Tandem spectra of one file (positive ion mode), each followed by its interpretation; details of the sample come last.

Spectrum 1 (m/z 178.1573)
120.0796 (2, C8H10N+ (C4H10 lost)), 133.0998 (13, C10H13+ (C2H7N lost)), 134.0950 (3, C9H12N+ (C3H8 lost)), 136.1106 (1, C9H14N+ (C3H6 lost)), 148.1105 (1, C10H14N+ (C2H6 lost)), 149.1183 (4, C10H15N+•), 162.1259 (11, C11H16N+ (CH4 lost)), 163.1337 (2, C11H17N+•), 176.1415 (7), 178.1570 (100, C12H20N+ (precursor))
Result: C12H20N+; most likely C12H19N as [M+H]+. No structure assigned. Likely class: Benzene and substituted derivatives. (p = 0.97). It comes off at 11.4 min.
Structure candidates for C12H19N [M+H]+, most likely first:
2,6-Diisopropylaniline, CC(C)c1cccc(C(C)C)c1N (0.30)
not listed (0.70)

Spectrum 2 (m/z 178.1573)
120.0795 (2, C8H10N+ (C4H10 lost)), 133.0997 (13, C10H13+ (C2H7N lost)), 134.0949 (2, C9H12N+ (C3H8 lost)), 136.1106 (1, C9H14N+ (C3H6 lost)), 148.1104 (1, C10H14N+ (C2H6 lost)), 149.1182 (4, C10H15N+•), 162.1259 (11, C11H16N+ (CH4 lost)), 163.1337 (2, C11H17N+•), 176.1415 (7), 178.1570 (100, C12H20N+ (precursor))
Result: C12H20N+; most likely C12H19N as [M+H]+. No structure assigned. Likely class: Benzene and substituted derivatives. (p = 0.97). It comes off at 11.5 min.
Structure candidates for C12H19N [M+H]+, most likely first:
2,6-Diisopropylaniline, CC(C)c1cccc(C(C)C)c1N (0.30)
not listed (0.70)

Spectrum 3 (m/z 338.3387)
121.0998 (10, C9H13+), 123.1154 (6, C9H15+), 125.0947 (5), 128.1057 (7, C7H14NO+), 135.1153 (16, C10H15+), 139.1102 (5, C9H15O+ (C13H29N lost)), 142.1211 (6, C8H16NO+ (C14H28 lost)), 149.1308 (13, C11H17+ (C11H27NO lost)), 153.1254 (3, C10H17O+ (C12H27N lost)), 156.1363 (4, C9H18NO+ (C13H26 lost)), 163.1464 (6, C12H19+ (C10H25NO lost)), 170.1519 (4, C10H20NO+ (C12H24 lost)), 177.1619 (6, C13H21+ (C9H23NO lost)), 191.1771 (3), 226.2141 (4, C14H28NO+ (C8H16 lost)), 303.3012 (26, C22H39+ (H2O + NH3 lost)), 321.3117 (35, C22H41O+ (NH3 lost)), 338.3380 (100, C22H44NO+ (precursor))
Result: C22H43NO, seen as [M+H]+: FA 22:1 amide. The chain is known only by its carbons and double bonds. It comes off at 11.5 min.

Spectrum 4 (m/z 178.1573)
120.0795 (2, C8H10N+ (C4H10 lost)), 133.0997 (13, C10H13+ (C2H7N lost)), 134.0949 (3, C9H12N+ (C3H8 lost)), 136.1106 (1, C9H14N+ (C3H6 lost)), 148.1106 (1, C10H14N+ (C2H6 lost)), 149.1183 (4, C10H15N+•), 162.1259 (11, C11H16N+ (CH4 lost)), 163.1337 (2, C11H17N+•), 176.1414 (7), 178.1569 (100, C12H20N+ (precursor))
Result: C12H20N+; most likely C12H19N as [M+H]+. No structure assigned. (p = 0.97). It comes off at 11.5 min.
Structure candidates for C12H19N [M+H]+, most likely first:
2,6-Diisopropylaniline, CC(C)c1cccc(C(C)C)c1N (0.30)
not listed (0.70)

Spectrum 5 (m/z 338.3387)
121.0998 (9, C9H13+), 123.1153 (4, C9H15+), 125.0944 (4), 128.1056 (7, C7H14NO+), 135.1153 (15, C10H15+), 139.1103 (5, C9H15O+ (C13H29N lost)), 142.1211 (6, C8H16NO+ (C14H28 lost)), 149.1309 (12, C11H17+ (C11H27NO lost)), 153.1255 (4, C10H17O+ (C12H27N lost)), 156.1366 (5, C9H18NO+ (C13H26 lost)), 163.1461 (7, C12H19+ (C10H25NO lost)), 177.1616 (4, C13H21+ (C9H23NO lost)), 191.1769 (3), 198.1825 (4, C12H24NO+ (C10H20 lost)), 268.2603 (4, C17H34NO+ (C5H10 lost)), 303.3010 (23, C22H39+ (H2O + NH3 lost)), 321.3117 (30, C22H41O+ (NH3 lost)), 338.3380 (100, C22H44NO+ (precursor))
Result: FA 22:1 amide, C22H43NO, [M+H]+ (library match). The chain is known only by its carbons and double bonds. It comes off at 11.6 min.

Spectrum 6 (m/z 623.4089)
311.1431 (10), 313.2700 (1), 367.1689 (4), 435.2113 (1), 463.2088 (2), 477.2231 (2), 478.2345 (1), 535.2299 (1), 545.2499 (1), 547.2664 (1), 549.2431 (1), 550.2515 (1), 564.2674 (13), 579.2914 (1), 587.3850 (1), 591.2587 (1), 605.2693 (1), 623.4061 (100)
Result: Unassigned. It comes off at 11.6 min.

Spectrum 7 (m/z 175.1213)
133.0746 (1), 146.0822 (34, C9H10N2+•), 147.0900 (2, C9H11N2+ (C2H4 lost)), 159.0899 (4, C10H11N2+ (CH4 lost)), 160.0977 (10, C10H12N2+•), 175.1209 (100, C11H15N2+ (precursor))
Result: C11H15N2+; most likely C11H14N2 as [M+H]+. No structure assigned. (p = 0.91). It comes off at 11.6 min.
Structure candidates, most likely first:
6-methyl-2-propyl-1H-benzimidazole, CCCc1nc2ccc(C)cc2[nH]1 as [M+H]+ (0.19)
1-ethyl-2,3-dimethylbenzimidazol-3-ium, CCn1c(C)[n+](C)c2ccccc21 as [M]+ (0.03)
not listed (0.78)

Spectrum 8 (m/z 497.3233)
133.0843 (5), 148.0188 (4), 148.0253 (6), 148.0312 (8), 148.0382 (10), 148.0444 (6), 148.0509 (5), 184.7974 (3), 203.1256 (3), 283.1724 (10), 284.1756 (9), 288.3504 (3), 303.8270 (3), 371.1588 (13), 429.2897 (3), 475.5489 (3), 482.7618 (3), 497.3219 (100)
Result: No confident match or formula. It comes off at 11.6 min.

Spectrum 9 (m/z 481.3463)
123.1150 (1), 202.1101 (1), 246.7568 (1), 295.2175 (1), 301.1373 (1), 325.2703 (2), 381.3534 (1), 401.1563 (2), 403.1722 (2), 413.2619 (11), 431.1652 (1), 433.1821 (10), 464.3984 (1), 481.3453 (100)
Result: Not annotated. It comes off at 11.6 min.

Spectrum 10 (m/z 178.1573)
120.0795 (2, C8H10N+ (C4H10 lost)), 133.0997 (12, C10H13+ (C2H7N lost)), 134.0950 (3, C9H12N+ (C3H8 lost)), 136.1106 (1, C9H14N+ (C3H6 lost)), 148.1104 (1, C10H14N+ (C2H6 lost)), 149.1182 (4, C10H15N+•), 162.1259 (12, C11H16N+ (CH4 lost)), 163.1336 (2, C11H17N+•), 176.1415 (7), 178.1570 (100, C12H20N+ (precursor))
Result: C12H20N+; most likely C12H19N as [M+H]+. No structure assigned. Likely class: Benzene and substituted derivatives. (p = 0.97). It comes off at 11.7 min.
Structure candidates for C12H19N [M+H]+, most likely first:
2,6-Diisopropylaniline, CC(C)c1cccc(C(C)C)c1N (0.30)
not listed (0.70)

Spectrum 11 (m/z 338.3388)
121.0998 (11, C9H13+), 123.1152 (5, C9H15+), 125.0944 (5), 128.1055 (10, C7H14NO+), 135.1154 (17, C10H15+), 137.1307 (4, C10H17+), 139.1102 (6, C9H15O+ (C13H29N lost)), 149.1307 (13, C11H17+ (C11H27NO lost)), 153.1254 (4, C10H17O+ (C12H27N lost)), 156.1363 (4, C9H18NO+ (C13H26 lost)), 163.1463 (7, C12H19+ (C10H25NO lost)), 177.1615 (4, C13H21+ (C9H23NO lost)), 198.1828 (4, C12H24NO+ (C10H20 lost)), 212.1984 (4, C13H26NO+ (C9H18 lost)), 226.2138 (4, C14H28NO+ (C8H16 lost)), 303.3013 (28, C22H39+ (H2O + NH3 lost)), 321.3116 (36, C22H41O+ (NH3 lost)), 338.3379 (100, C22H44NO+ (precursor))
Result: [M+H]+ of FA 22:1 amide, C22H43NO; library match, given at the level the spectrum supports. Belongs to fatty acid amide. It comes off at 11.7 min.

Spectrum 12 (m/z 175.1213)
133.0746 (1), 145.0744 (1), 146.0822 (32, C9H10N2+•), 147.0900 (2, C9H11N2+ (C2H4 lost)), 159.0899 (4, C10H11N2+ (CH4 lost)), 160.0977 (10, C10H12N2+•), 175.1210 (100, C11H15N2+ (precursor))
Result: C11H15N2+; most likely C11H14N2 as [M+H]+. No structure assigned. (p = 0.91). It comes off at 11.7 min.
Structure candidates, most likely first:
6-methyl-2-propyl-1H-benzimidazole, CCCc1nc2ccc(C)cc2[nH]1 as [M+H]+ (0.19)
1-ethyl-2,3-dimethylbenzimidazol-3-ium, CCn1c(C)[n+](C)c2ccccc21 as [M]+ (0.03)
not listed (0.78)

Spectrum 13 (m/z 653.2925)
465.2236 (10), 479.2395 (2), 480.2477 (7, C32H34NO3+ (C5H7N3O4 lost)), 503.2393 (12, C32H31N4O2+ (C5H10O5 lost)), 535.2650 (20, C33H35N4O3+ (C4H6O4 lost)), 551.2603 (3), 561.2431 (4, C34H33N4O4+ (C3H8O3 lost)), 579.2544 (77, C34H35N4O5+ (C3H6O2 lost)), 593.2698 (4, C35H37N4O5+ (C2H4O2 lost)), 594.2780 (15), 621.2650 (16, C36H37N4O6+ (CH4O lost)), 653.2910 (100, C37H41N4O7+ (precursor))
Result: C37H41N4O7+; most likely C37H40N4O7 as [M+H]+. No structure assigned. Likely class: Tetrapyrroles and derivatives. (p = 0.96). It comes off at 11.7 min.
Structure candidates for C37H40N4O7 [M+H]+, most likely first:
C=Cc1c(C)c2cc3nc(c4c5nc(cc6[nH]c(cc1[nH]2)c(C)c6CC)C(C)=C5C(=O)OC4(OC)C(=O)OC)C(CCC(=O)OC)C3C (0.30)
C=Cc1c2[nH]c(c1C)C=C1N=C(C(=C(O)C(=O)OC)C3=NC(=CC4=NC(=C2)C(C)=C4CC)C(C)=C3C(=O)OC)C(CCC(=O)OC)C1C (0.24)
CCC1=C(C=O)c2cc3[nH]c(cc4nc(c5c6[nH]c(cc1n2)c(C)c6C(=O)C5(OC)C(=O)OC)C(CCC(=O)OC)C4C)c(C)c3CC (in silico) (0.03)
not listed (0.43)

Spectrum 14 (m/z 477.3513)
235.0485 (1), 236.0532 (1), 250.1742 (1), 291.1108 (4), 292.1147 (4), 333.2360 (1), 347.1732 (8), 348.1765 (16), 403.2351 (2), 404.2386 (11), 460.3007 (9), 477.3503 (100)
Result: Unknown. It comes off at 11.7 min.

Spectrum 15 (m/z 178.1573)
120.0796 (2, C8H10N+ (C4H10 lost)), 133.0998 (13, C10H13+ (C2H7N lost)), 134.0950 (3, C9H12N+ (C3H8 lost)), 136.1106 (1, C9H14N+ (C3H6 lost)), 148.1105 (1, C10H14N+ (C2H6 lost)), 149.1183 (4, C10H15N+•), 162.1259 (12, C11H16N+ (CH4 lost)), 163.1338 (2, C11H17N+•), 176.1415 (7), 178.1570 (100, C12H20N+ (precursor))
Result: C12H20N+; most likely C12H19N as [M+H]+. No structure assigned. Likely class: Benzene and substituted derivatives. (p = 0.97). It comes off at 11.8 min.
Structure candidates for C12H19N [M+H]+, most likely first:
2,6-Diisopropylaniline, CC(C)c1cccc(C(C)C)c1N (0.30)
not listed (0.70)

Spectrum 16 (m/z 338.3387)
121.0999 (10, C9H13+), 123.1155 (5, C9H15+), 125.0947 (6), 128.1056 (7, C7H14NO+), 135.1154 (15, C10H15+), 139.1102 (5, C9H15O+ (C13H29N lost)), 142.1211 (6, C8H16NO+ (C14H28 lost)), 149.1308 (11, C11H17+ (C11H27NO lost)), 153.1254 (4, C10H17O+ (C12H27N lost)), 156.1365 (5, C9H18NO+ (C13H26 lost)), 163.1461 (8, C12H19+ (C10H25NO lost)), 170.1518 (4, C10H20NO+ (C12H24 lost)), 177.1618 (4, C13H21+ (C9H23NO lost)), 184.1672 (4, C11H22NO+ (C11H22 lost)), 198.1828 (4, C12H24NO+ (C10H20 lost)), 303.3013 (27, C22H39+ (H2O + NH3 lost)), 321.3117 (35, C22H41O+ (NH3 lost)), 338.3380 (100, C22H44NO+ (precursor))
Result: Lipid FA 22:1 amide (C22H43NO, [M+H]+), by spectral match. The chain is known only by its carbons and double bonds. Class: fatty acid amide. It comes off at 11.8 min.

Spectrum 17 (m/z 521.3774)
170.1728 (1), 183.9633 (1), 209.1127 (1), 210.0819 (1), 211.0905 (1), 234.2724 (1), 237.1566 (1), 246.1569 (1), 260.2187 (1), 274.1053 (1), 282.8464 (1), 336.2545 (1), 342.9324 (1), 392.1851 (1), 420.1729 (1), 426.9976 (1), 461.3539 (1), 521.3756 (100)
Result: Not annotated. It comes off at 11.8 min.

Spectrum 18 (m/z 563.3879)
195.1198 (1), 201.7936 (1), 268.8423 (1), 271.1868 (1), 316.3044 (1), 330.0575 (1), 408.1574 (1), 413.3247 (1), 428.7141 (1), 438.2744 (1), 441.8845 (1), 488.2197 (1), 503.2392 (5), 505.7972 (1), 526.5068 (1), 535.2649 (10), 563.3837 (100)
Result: Unassigned. It comes off at 11.8 min.

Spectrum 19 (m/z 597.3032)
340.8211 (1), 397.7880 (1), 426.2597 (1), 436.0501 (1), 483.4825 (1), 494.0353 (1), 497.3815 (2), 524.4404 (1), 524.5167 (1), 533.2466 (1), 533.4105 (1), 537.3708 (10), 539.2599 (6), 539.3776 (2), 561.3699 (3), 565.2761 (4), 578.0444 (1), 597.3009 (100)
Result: Unassigned. It comes off at 11.8 min.

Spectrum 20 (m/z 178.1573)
120.0796 (2, C8H10N+ (C4H10 lost)), 133.0998 (13, C10H13+ (C2H7N lost)), 134.0950 (3, C9H12N+ (C3H8 lost)), 136.1107 (1, C9H14N+ (C3H6 lost)), 148.1104 (1, C10H14N+ (C2H6 lost)), 149.1183 (4, C10H15N+•), 162.1260 (11, C11H16N+ (CH4 lost)), 163.1337 (2, C11H17N+•), 176.1415 (6), 178.1570 (100, C12H20N+ (precursor))
Result: C12H20N+; most likely C12H19N as [M+H]+. No structure assigned. Likely class: Benzene and substituted derivatives. (p = 0.97). It comes off at 11.9 min.
Structure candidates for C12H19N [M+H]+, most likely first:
2,6-Diisopropylaniline, CC(C)c1cccc(C(C)C)c1N (0.30)
not listed (0.70)

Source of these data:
Listed for the study as a whole: Synechococcus, environmental samples
Instrument: Orbitrap Fusion
Preparation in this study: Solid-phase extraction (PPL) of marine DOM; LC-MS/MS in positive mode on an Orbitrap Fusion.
This injection: material: algal extract diluted in marine DOM; method: positive mode MS2, Orbitrap Fusion
Project: DOM Interlab-LCMS 2021 - lab20
